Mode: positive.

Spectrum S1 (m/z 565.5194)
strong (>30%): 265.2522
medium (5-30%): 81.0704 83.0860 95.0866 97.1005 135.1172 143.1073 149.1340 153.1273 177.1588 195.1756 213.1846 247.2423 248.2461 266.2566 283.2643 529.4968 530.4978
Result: Composition C36H69O4+; not identified further. RT 707 s.
Peak assignments: 81.0704 C6H9+ | 83.0860 C6H11+ | 97.1005 C7H13+ | 135.1172 C10H15+ | 143.1073 C8H15O2+ | 153.1273 C10H17O+ | 213.1846 C13H25O2+ | 247.2423 C18H31+ | 265.2522 C18H33O+ | 283.2643 C18H35O2+ | 529.4968 C36H65O2+

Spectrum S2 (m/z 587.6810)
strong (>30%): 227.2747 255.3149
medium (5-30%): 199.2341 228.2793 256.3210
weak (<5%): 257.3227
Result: No confident match or formula. RT 524 s.

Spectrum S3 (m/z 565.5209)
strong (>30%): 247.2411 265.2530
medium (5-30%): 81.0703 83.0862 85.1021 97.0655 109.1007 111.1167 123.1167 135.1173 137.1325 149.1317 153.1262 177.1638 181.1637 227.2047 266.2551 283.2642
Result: Composition C36H69O4+; not identified further. Likely class: Fatty Acyls. RT 710 s.
Peak assignments: 81.0703 C6H9+ | 83.0862 C6H11+ | 85.1021 C6H13+ | 97.0655 C6H9O+ | 109.1007 C8H13+ | 111.1167 C8H15+ | 123.1167 C9H15+ | 135.1173 C10H15+ | 137.1325 C10H17+ | 149.1317 C11H17+ | 153.1262 C10H17O+ | 177.1638 C13H21+ | 247.2411 C18H31+ | 265.2530 C18H33O+ | 283.2642 C18H35O2+

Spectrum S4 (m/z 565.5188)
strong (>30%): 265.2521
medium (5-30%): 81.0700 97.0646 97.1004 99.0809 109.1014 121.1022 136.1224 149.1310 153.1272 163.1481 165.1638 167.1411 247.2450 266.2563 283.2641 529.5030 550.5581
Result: Composition C36H69O4+; not identified further. Likely class: Fatty Acyls. RT 704 s.
Peak assignments: 81.0700 C6H9+ | 97.0646 C6H9O+ | 97.1004 C7H13+ | 99.0809 C6H11O+ | 109.1014 C8H13+ | 153.1272 C10H17O+ | 163.1481 C12H19+ | 165.1638 C12H21+ | 265.2521 C18H33O+ | 283.2641 C18H35O2+

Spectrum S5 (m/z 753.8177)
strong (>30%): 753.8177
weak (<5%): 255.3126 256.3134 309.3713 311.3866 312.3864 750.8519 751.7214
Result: Not annotated. RT 563 s.

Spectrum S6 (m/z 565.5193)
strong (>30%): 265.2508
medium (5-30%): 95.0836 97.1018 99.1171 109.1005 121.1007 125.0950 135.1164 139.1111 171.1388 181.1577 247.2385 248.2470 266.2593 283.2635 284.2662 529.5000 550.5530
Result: Composition C36H69O4+; not identified further. RT 703 s.
Peak assignments: 97.1018 C7H13+ | 99.1171 C7H15+ | 109.1005 C8H13+ | 121.1007 C9H13+ | 125.0950 C8H13O+ | 135.1164 C10H15+ | 139.1111 C9H15O+ | 171.1388 C10H19O2+ | 181.1577 C12H21O+ | 265.2508 C18H33O+ | 283.2635 C18H35O2+ | 529.5000 C36H65O2+

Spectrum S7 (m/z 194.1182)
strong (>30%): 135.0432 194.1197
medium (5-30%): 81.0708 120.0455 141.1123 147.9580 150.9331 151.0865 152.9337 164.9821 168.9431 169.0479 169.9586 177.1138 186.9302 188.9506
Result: Unknown. RT 678 s.

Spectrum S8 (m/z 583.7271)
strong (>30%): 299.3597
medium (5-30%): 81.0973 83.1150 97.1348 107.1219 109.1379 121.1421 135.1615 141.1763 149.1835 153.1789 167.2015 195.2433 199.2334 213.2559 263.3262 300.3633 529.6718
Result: Not annotated. RT 518 s.

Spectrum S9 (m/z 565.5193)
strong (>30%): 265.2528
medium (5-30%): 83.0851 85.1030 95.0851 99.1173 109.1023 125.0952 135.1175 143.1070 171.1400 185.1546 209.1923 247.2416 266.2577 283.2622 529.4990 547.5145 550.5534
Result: Composition C36H69O4+; not identified further. Likely class: Fatty Acyls. RT 714 s.
Peak assignments: 83.0851 C6H11+ | 95.0851 C7H11+ | 99.1173 C7H15+ | 125.0952 C8H13O+ | 135.1175 C10H15+ | 143.1070 C8H15O2+ | 185.1546 C11H21O2+ | 247.2416 C18H31+ | 265.2528 C18H33O+ | 283.2622 C18H35O2+ | 529.4990 C36H65O2+

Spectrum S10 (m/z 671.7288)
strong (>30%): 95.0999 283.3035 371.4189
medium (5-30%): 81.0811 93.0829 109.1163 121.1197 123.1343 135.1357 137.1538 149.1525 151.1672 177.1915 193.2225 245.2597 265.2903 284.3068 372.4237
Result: Unassigned. RT 604 s.

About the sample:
Sample origin: Homo sapiens
Instrument: maXis
Preparation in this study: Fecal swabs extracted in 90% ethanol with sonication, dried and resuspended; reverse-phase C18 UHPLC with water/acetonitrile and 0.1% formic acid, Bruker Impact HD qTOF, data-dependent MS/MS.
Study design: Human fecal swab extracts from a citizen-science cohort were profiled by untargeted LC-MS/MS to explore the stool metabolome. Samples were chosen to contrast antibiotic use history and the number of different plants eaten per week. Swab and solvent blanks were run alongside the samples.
Material: feces (swab extract)
Extract: 90% ethanol
Study: AMG 500 09202016
